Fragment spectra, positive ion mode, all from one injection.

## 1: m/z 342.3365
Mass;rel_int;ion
80.948;2;
83.086;9;C6H11+
85.102;1;
86.060;5;C4H8NO+
95.086;4;
97.101;11;C7H13+
109.101;2;
111.117;5;C8H15+
123.117;2;
254.284;4;
282.315;100;C19H40N+ loss of C2H4O2
324.326;39;C21H42NO+ loss of H2O
324.364;2;
342.336;7;precursor
ID: Likely formula C21H43NO2 ([M+H]+, ion C21H44NO2+). Retention 392 s.

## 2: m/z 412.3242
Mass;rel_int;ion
87.026;5;C4H7S+
109.101;6;C8H13+
138.128;5;C9H16N+
140.107;4;C8H14NO+
141.073;7;C8H13S+
154.123;8;C9H16NO+
159.084;10;C8H15OS+
186.095;100;C9H16NOS+
187.079;13;C9H15O2S+
188.110;12;C9H18NOS+
204.105;6;C9H18NO2S+
216.105;22;C10H18NO2S+
226.253;4;C15H32N+
412.324;76;precursor
ID: The ion is best explained as C24H46NO2S+. Retention 405 s.

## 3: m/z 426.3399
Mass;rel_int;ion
87.026;5;C4H7S+
109.101;6;C8H13+
138.128;4;C9H16N+
140.107;5;C8H14NO+
141.073;6;C8H13S+
154.123;8;C9H16NO+
159.084;9;C8H15OS+
186.095;100;C9H16NOS+
187.079;15;C9H15O2S+
188.110;13;C9H18NOS+
204.106;8;C9H18NO2S+
216.105;23;C10H18NO2S+
240.269;4;C16H34N+
426.341;72;precursor
ID: C25H48NO2S+ fits the precursor and fragments; [M+H]+ of C25H47NO2S. Structure not assigned. Retention 424 s.

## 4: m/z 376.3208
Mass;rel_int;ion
95.060;11;
109.101;1;
112.087;9;
130.065;3;
316.301;1;
330.315;23;C23H40N+ loss of CH2O2
335.189;2;
358.311;91;C24H40NO+ loss of H2O
376.322;100;precursor
ID: Ion formula C24H42NO2+; adduct and structure open. Retention 312 s.

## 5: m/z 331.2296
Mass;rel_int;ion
81.070;66;C6H9+
83.086;21;C6H11+
87.026;100;C4H7S+
93.070;26;C7H9+
95.086;65;C7H11+
97.011;21;C5H5S+
101.042;18;C5H9S+
107.085;20;C8H11+
109.101;32;C8H13+
121.101;21;C9H13+
151.058;19;C9H11S+
157.105;37;C9H17S+
295.209;77;C18H31OS+ loss of 2 H2O
313.219;67;C18H33O2S+ loss of H2O
ID: Formula only (level 4): C18H34O3S, [M+H]+. Retention 305 s.

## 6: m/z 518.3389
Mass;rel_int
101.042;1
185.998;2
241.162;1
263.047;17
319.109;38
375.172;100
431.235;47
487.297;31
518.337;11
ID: No confident match or formula. Retention 377 s.

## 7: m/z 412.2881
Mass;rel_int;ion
91.054;29;C7H7+
95.086;16;C7H11+
97.101;6;C7H13+
107.085;5;C8H11+
109.101;14;C8H13+
152.053;13;C8H10NS+
320.259;20;C20H34NO2+ loss of C3H8OS
334.256;5;C21H36NS+ loss of C2H6O3
336.325;39;C22H42NO+ loss of CO2S
344.242;20;C22H34NS+ loss of CH8O3
362.251;100;C22H36NOS+ loss of CH6O2
371.162;5;
376.329;13;
394.278;66;C23H40NO2S+ loss of H2O
ID: Tentative composition C23H42NO3S+. Retention 399 s.

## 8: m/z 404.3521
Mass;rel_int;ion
95.085;1;
325.273;3;
358.347;23;C25H44N+ loss of CH2O2
362.175;1;
376.226;2;
381.177;1;
386.342;98;C26H44NO+ loss of H2O
404.353;100;precursor
ID: Ion formula C26H46NO2+; adduct and structure open. Retention 346 s.
Structure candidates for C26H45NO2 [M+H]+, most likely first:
- CC(O)(C1CCCCN1)C1CCC2C3CCC4CC(O)CCC4(C)C3CCC21C 33%
- CC(O)(C1CCCNC1)C1CCC2C3CCC4CC(O)CCC4(C)C3CCC21C 3%
- other 64%

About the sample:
Sample origin: Homo sapiens
MS platform: Q Exactive
Sample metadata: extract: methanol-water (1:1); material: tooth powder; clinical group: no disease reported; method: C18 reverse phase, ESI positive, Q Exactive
Study: phase2 1000 teeth
Keywords: Teeth, Stains
Repository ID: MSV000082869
